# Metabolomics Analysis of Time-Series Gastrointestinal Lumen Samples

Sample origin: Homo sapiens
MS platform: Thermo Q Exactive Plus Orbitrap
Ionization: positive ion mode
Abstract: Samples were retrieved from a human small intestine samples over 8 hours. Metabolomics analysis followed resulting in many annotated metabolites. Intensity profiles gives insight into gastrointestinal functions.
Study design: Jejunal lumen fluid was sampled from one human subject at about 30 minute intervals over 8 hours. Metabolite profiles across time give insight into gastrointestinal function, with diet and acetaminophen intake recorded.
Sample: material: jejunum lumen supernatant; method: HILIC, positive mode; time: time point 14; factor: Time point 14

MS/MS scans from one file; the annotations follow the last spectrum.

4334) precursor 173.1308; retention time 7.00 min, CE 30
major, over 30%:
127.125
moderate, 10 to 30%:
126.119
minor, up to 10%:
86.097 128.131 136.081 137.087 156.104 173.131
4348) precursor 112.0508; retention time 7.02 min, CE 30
major, over 30%:
112.051 [precursor]
moderate, 10 to 30%:
95.024 [C4H3N2O+ (loss of NH3)]
minor, up to 10%:
69.045 [C3H5N2+ (loss of HNCO)] 70.065 71.069 72.912 94.040 [C4H4N3+ (loss of H2O)] 105.907
4377) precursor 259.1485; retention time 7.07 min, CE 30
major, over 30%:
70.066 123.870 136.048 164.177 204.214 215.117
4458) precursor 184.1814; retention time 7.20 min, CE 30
major, over 30%:
71.049 72.081 [C4H10N+] 96.045 113.108 [C6H13N2+ (loss of C4H9N)]
moderate, 10 to 30%:
139.123 [C8H15N2+ (loss of C2H7N)] 184.183 [precursor]
minor, up to 10%:
58.065 96.081 [C6H10N+ (loss of C4H12N2)] 98.096 141.139
4467) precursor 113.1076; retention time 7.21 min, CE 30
major, over 30%:
70.065 [C4H8N+ (loss of C2H5N)] 96.081 [C6H10N+ (loss of NH3)] 113.108 [precursor]
moderate, 10 to 30%:
58.066 [C3H8N+ (loss of C3H5N)]
minor, up to 10%:
53.039 56.050 [C3H6N+ (loss of C3H7N)] 72.081 [C4H10N+ (loss of C2H3N)] 79.054 81.058 84.082
4488) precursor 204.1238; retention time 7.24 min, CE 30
major, over 30%:
85.029 [C4H5O2+] 204.124 [precursor]
moderate, 10 to 30%:
60.081 [C3H10N+] 145.050 [C6H9O4+ (loss of C3H9N)]
minor, up to 10%:
109.077 144.102
4504) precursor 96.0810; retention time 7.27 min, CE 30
major, over 30%:
96.081 [precursor]
moderate, 10 to 30%:
81.058
minor, up to 10%:
68.050 [C4H6N+ (loss of C2H4)] 79.055 [C6H7+ (loss of NH3)] 94.065
4515) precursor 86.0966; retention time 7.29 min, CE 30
major, over 30%:
69.070 [C5H9+ (loss of NH3)] 86.097 [precursor]
moderate, 10 to 30%:
57.058 58.066 [C3H8N+ (loss of C2H4)]
minor, up to 10%:
53.003 56.050 71.073
4557) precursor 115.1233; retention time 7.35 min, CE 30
major, over 30%:
72.081 [C4H10N+ (loss of C2H5N)]
moderate, 10 to 30%:
55.055 [C4H7+ (loss of C2H8N2)] 70.065 [C4H8N+ (loss of C2H7N)]
minor, up to 10%:
58.066 97.076 98.097 [C6H12N+ (loss of NH3)] 102.862 104.110 104.963 115.123 [precursor]
4560) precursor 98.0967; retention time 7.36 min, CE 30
major, over 30%:
98.097 [precursor]
moderate, 10 to 30%:
70.065 [C4H8N+ (loss of C2H4)]
minor, up to 10%:
52.022 55.055 [C4H7+ (loss of C2H5N)] 56.050 [C3H6N+ (loss of C3H6)] 79.055 81.070 [C6H9+ (loss of NH3)]
4570) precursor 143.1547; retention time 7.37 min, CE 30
major, over 30%:
72.081 [C4H10N+ (loss of C4H9N)] 95.049 98.097 [C6H12N+ (loss of C2H7N)] 100.113 [C6H14N+ (loss of C2H5N)]
4580) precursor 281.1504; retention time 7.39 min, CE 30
major, over 30%:
136.076 [C8H10NO+ tyrosine immonium]
moderate, 10 to 30%:
281.151 [precursor]
minor, up to 10%:
72.081 91.054 [C7H7+ benzyl/tropylium] 118.087 [C5H12NO2+ from *NC(C(=O)O)C(C)C] 119.049 [C8H7O+] 121.065 [C8H9O+] 235.145 [C13H19N2O2+ (loss of CH2O2)] 236.129 [C13H18NO3+ (loss of CH3NO)] 264.125

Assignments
4334 (173.1308): Not annotated.
4348 (112.0508): Ion C4H6N3O+, likely [M+H]+ of C4H5N3O; structure open. Likely class: Diazines.
Structure candidates for C4H5N3O [M+H]+, most likely first: Cytosine, N=c1ccnc(O)[nH]1: 0.32 | Isocytosine, Nc1nc(=O)cc[nH]1: 0.06 | other: 0.62
4377 (259.1485): Not annotated.
4458 (184.1814): Composition C10H22N3+; not identified further.
4467 (113.1076): Composition C6H13N2+; not identified further.
4488 (204.1238): Composition C9H18NO4+; not identified further. Likely class: Carboxylic acids and derivatives.
4504 (96.0810): Ion C6H10N+, likely [M+H]+ of C6H9N; structure open.
Structure candidates for C6H9N [M+H]+, most likely first: 2,5-Dimethyl-1H-pyrrole, Cc1ccc(C)[nH]1: 0.47 | 2,4-dimethyl-1H-pyrrole, Cc1c[nH]c(C)c1: 0.06 | 2,3-dimethyl-1H-pyrrole, Cc1cc[nH]c1C: 0.05 | 3,4-dimethyl-1H-pyrrole, Cc1c[nH]cc1C: 0.03 | other: 0.39
4515 (86.0966): Composition C5H12N+; not identified further.
4557 (115.1233): Ion C6H15N2+, likely [M+H]+ of C6H14N2; structure open.
Structure candidates for C6H14N2 [M+H]+, most likely first: 2,4,5-trimethylimidazolidine, CC1NC(C)C(C)N1: 0.04 | 2-methyl-1,3-diazepane, CC1NCCCCN1: 0.04 | N'-ethenylbutane-1,4-diamine, C=CNCCCCN: 0.04 | 2-(aziridin-1-yl)-2-methylpropan-1-amine, CC(C)(CN)N1CC1: 0.03 | other: 0.85
4560 (98.0967): Composition C6H12N+; not identified further.
4570 (143.1547): Composition C8H19N2+; not identified further.
4580 (281.1504): [M+H]+ of Tyrosyl-Valine (C14H20N2O4); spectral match. CC(C)C(NC(=O)C(N)Cc1ccc(O)cc1)C(=O)O
